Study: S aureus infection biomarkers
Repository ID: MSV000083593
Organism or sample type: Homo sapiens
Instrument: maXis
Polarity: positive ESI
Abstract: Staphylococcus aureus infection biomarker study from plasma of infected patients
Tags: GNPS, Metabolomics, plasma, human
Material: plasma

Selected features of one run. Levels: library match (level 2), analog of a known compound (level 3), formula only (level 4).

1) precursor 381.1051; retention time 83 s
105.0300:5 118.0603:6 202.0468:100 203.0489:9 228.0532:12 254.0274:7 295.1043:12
Ion formula C18H18N2NaO6+; adduct and structure open. Class: Benzene and substituted derivatives.
Peak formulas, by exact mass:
- 118.0603 C6H9NNa+

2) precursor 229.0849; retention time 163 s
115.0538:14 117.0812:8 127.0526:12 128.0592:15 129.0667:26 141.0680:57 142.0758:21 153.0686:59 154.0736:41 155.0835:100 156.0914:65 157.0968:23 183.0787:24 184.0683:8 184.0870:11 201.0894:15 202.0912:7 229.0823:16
Ion formula C14H13O3+; adduct and structure open.
Peak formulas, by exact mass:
- 115.0538 C9H7+
- 127.0526 C10H7+
- 141.0680 C11H9+ loss of C3H4O3
- 153.0686 C12H9+ loss of C2H4O3
- 155.0835 C12H11+ loss of C2H2O3
- 183.0787 C13H11O+ loss of CH2O2
- 201.0894 C13H13O2+ loss of CO
- 229.0823 C14H13O3+ (precursor)

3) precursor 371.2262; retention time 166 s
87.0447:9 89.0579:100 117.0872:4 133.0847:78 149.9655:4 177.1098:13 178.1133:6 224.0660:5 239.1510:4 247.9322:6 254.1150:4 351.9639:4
[M+H]+ of C16H34O9: Octaethylene glycol, OCCOCCOCCOCCOCCOCCOCCOCCO. Class: Organooxygen compounds.
Peak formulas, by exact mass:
- 87.0447 C4H7O2+
- 89.0579 C4H9O2+ from *CCOCCO
- 133.0847 C6H13O3+ from *CCOCCOCCO
- 177.1098 C8H17O4+ from *CCOCCOCCOCCO
Ranked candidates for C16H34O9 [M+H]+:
- 0.91 Octaethylene glycol, OCCOCCOCCOCCOCCOCCOCCOCCO
- 0.09 other

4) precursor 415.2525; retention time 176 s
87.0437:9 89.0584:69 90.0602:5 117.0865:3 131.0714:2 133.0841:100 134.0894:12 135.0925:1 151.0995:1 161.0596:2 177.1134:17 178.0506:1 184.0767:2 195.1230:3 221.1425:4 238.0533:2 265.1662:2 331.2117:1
[M+H]+ of C18H38O10: Nonaethylene glycol, OCCOCCOCCOCCOCCOCCOCCOCCOCCO. Class: Organooxygen compounds.
Peak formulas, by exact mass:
- 87.0437 C4H7O2+
- 89.0584 C4H9O2+ from *CCOCCO
- 133.0841 C6H13O3+ from *CCOCCOCCO
Ranked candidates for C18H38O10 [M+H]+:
- 0.90 Nonaethylene glycol, OCCOCCOCCOCCOCCOCCOCCOCCOCCO
- 0.10 other

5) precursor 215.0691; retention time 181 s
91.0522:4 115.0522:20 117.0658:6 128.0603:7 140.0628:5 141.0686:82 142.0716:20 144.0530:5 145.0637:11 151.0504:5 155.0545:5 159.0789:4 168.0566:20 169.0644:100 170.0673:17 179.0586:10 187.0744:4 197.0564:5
Ion C13H11O3+, likely [M+H]+ of C13H10O3; structure open.
Peak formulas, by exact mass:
- 91.0522 C7H7+
- 115.0522 C9H7+
- 141.0686 C11H9+ loss of C2H2O3
- 145.0637 C10H9O+ loss of C3H2O2
- 159.0789 C11H11O+ loss of C2O2
- 169.0644 C12H9O+ loss of CH2O2
- 187.0744 C12H11O2+ loss of CO
- 197.0564 C13H9O2+ loss of H2O
Ranked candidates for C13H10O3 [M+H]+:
- 0.23 3-Phenoxybenzoic acid, O=C(O)c1cccc(Oc2ccccc2)c1
- 0.77 other

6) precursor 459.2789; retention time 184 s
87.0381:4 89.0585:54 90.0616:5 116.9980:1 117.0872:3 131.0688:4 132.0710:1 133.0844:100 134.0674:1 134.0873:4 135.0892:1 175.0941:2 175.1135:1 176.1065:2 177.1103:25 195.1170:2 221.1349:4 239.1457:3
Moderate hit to decaethylene glycol, OCCOCCOCCOCCOCCOCCOCCOCCOCCOCCO; C20H42O11 as [M+H]+. The formula is firmer than the structure. Compound class: Organic oxygen compounds > Organooxygen compounds.
Peak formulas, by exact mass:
- 89.0585 C4H9O2+
- 131.0688 C6H11O3+
- 133.0844 C6H13O3+
- 175.0941 C8H15O4+
- 177.1103 C8H17O4+
- 195.1170 C15H15+
- 221.1349 C10H21O5+
- 239.1457 C10H23O6+

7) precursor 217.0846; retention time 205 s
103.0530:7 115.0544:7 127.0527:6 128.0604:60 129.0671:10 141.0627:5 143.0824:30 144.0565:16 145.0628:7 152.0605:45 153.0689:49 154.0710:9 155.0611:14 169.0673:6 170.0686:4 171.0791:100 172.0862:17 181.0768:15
Ion C13H13O3+, likely [M+H]+ of C13H12O3; structure open. Class: Naphthalenes.
Peak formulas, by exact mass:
- 103.0530 C8H7+
- 115.0544 C9H7+
- 127.0527 C10H7+ loss of C3H6O3
- 129.0671 C10H9+ loss of C3H4O3
- 143.0824 C11H11+ loss of C2H2O3
- 153.0689 C12H9+ loss of CH2O2 + H2O
- 171.0791 C12H11O+ loss of CH2O2
Ranked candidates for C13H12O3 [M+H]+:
- 0.30 O-desmethyl-naproxen, CC(C(=O)O)c1ccc2cc(O)ccc2c1
- 0.09 6-hydroxy-alpha-methylnaphthaleneacetic acid, CC(C(=O)O)c1cccc2cc(O)ccc12
- 0.61 other

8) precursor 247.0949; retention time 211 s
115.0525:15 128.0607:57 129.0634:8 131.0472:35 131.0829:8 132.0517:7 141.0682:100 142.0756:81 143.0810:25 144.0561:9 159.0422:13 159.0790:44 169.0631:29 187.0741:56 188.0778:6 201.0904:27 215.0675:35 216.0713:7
Ion formula C14H15O4+; adduct and structure open.
Peak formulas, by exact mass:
- 115.0525 C9H7+
- 131.0472 C9H7O+
- 131.0829 C10H11+
- 141.0682 C11H9+
- 159.0422 C10H7O2+ loss of C4H8O2
- 159.0790 C11H11O+ loss of C3H4O3
- 169.0631 C12H9O+ loss of C2H6O3
- 187.0741 C12H11O2+ loss of C2H4O2
- 201.0904 C13H13O2+ loss of CH2O2
- 215.0675 C13H11O3+ loss of CH4O

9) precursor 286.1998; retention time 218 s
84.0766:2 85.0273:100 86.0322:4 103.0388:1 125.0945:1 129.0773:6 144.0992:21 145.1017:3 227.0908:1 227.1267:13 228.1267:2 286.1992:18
Ion formula C15H28NO4+; adduct and structure open. Class: Fatty Acyls.
Peak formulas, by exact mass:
- 85.0273 C4H5O2+
- 144.0992 C7H14NO2+
- 227.1267 C12H19O4+ loss of C3H9N
- 286.1992 C15H28NO4+ (precursor)

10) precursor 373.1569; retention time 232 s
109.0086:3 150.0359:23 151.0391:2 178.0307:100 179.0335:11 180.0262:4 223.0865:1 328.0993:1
[M+H]+ of Desacetyldiltiazem (C20H24N2O3S); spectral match. COc1ccc(C2Sc3ccccc3N(CCN(C)C)C(=O)C2O)cc1. Compound class: Organoheterocyclic compounds > Benzothiazepines.
Peak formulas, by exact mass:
- 150.0359 C8H8NS+
- 178.0307 C9H8NOS+
- 328.0993 C18H18NO3S+ loss of C2H7N

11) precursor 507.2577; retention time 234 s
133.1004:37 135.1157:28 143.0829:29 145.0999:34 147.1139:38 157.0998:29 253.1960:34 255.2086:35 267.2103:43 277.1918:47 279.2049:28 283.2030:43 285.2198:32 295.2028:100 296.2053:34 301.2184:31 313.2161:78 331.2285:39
Ion formula C27H39O9+; adduct and structure open. Class: Steroids and steroid derivatives.
Peak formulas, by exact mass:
- 133.1004 C10H13+
- 135.1157 C10H15+
- 143.0829 C11H11+
- 145.0999 C11H13+
- 147.1139 C11H15+
- 157.0998 C12H13+
- 255.2086 C19H27+
- 267.2103 C20H27+
- 277.1918 C21H25+
- 283.2030 C20H27O+
- 285.2198 C20H29O+
- 295.2028 C21H27O+
- 313.2161 C21H29O2+
Ranked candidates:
- 0.18 Cortolone-3-glucuronide, CC12CC(OC3OC(C(=O)O)C(O)C(O)C3O)CCC1CCC1C2C(=O)CC2(C)C1CCC2(O)C(O)CO as [M+H-2H2O]+
- 0.11 CC12CCC(OC3OC(C(=O)O)C(O)C(O)C3O)CC1CCC1C2C(O)CC2(C)C1CCC2(O)C(=O)CO as [M+H-2H2O]+
- 0.06 CC12CC(=O)C3C(CCC4CC(OC5OC(C(=O)O)C(O)C(O)C5O)CCC43C)C1CCC2C(=O)CO as [M+H-H2O]+
- 0.04 CC12CC(=O)C3C(CCC4CC(O)CCC43C)C1CCC2C(=O)COC1OC(C(=O)O)C(O)C(O)C1O as [M+H-H2O]+
- 0.61 other

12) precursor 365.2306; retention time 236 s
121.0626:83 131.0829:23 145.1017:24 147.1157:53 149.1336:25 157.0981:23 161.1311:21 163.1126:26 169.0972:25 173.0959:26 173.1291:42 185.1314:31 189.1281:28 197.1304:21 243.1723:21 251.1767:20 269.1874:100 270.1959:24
Ion C21H33O5+, likely [M+H]+ of C21H32O5; structure open. Class: Steroids and steroid derivatives.
Peak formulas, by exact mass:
- 121.0626 C8H9O+
- 131.0829 C10H11+
- 145.1017 C11H13+
- 147.1157 C11H15+
- 157.0981 C12H13+
- 161.1311 C12H17+
- 173.0959 C12H13O+
- 173.1291 C13H17+
- 185.1314 C14H17+
- 197.1304 C15H17+
- 243.1723 C17H23O+
- 251.1767 C19H23+
- 269.1874 C19H25O+ loss of C2H8O4
Ranked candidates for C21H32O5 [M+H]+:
- 0.46 20alpha-Dihydrocortisol, CC12CCC(=O)C=C1CCC1C2C(O)CC2(C)C1CCC2(O)C(O)CO
- 0.08 CC12C(=CC(=O)CC1O)CCC1C2CCC2(C)C1CCC2(O)C(O)CO
- 0.46 other
